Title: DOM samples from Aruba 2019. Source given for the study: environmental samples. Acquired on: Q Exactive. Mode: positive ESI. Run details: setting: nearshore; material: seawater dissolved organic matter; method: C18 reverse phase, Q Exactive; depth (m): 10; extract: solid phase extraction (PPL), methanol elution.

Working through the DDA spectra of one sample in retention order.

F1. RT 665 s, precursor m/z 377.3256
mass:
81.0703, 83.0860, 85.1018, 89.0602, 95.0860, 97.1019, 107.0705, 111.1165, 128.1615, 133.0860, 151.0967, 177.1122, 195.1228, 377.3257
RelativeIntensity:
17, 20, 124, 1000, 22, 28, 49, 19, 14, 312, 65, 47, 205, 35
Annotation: Ion C21H45O5+, likely [M+H]+ of C21H44O5; structure open.
Candidates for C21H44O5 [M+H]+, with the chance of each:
  2-[2-[2-(2-tridecoxyethoxy)ethoxy]ethoxy]ethanol, CCCCCCCCCCCCCOCCOCCOCCOCCO 0.43
  2-[2-[2-[2-(11-methyldodecoxy)ethoxy]ethoxy]ethoxy]ethanol, CC(C)CCCCCCCCCCOCCOCCOCCOCCO 0.05
  something else 0.52
Peaks:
  85.1018 = C6H13+
  107.0705 = C4H11O3+
  151.0967 = C6H15O4+
  195.1228 = C8H19O5+
  377.3257 = C21H45O5+ precursor

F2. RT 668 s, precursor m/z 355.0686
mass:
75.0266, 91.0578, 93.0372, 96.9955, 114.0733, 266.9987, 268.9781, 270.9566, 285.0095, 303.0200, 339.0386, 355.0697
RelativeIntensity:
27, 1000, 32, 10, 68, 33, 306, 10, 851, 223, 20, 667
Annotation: No confident match or formula.

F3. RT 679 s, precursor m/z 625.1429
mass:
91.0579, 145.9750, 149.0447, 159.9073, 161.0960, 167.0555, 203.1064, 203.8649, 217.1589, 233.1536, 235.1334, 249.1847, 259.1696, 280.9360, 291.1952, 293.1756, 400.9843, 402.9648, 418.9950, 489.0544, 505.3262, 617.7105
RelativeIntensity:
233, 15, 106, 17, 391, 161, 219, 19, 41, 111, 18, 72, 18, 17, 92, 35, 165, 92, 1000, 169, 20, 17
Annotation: Best formula C23H27F3N4O11S as [M+H]+; not identified further.
Peaks:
  91.0579 = C4H11S+
  149.0447 = C5H9O5+
  161.0960 = C11H13O+
  167.0555 = C5H11O6+
  203.1064 = C13H15O2+
  217.1589 = C15H21O+
  233.1536 = C15H21O2+
  249.1847 = C16H25O2+
  291.1952 = C18H27O3+
  402.9648 = C8H5F2N4O11S+
  489.0544 = C14H16F3N4O10S+
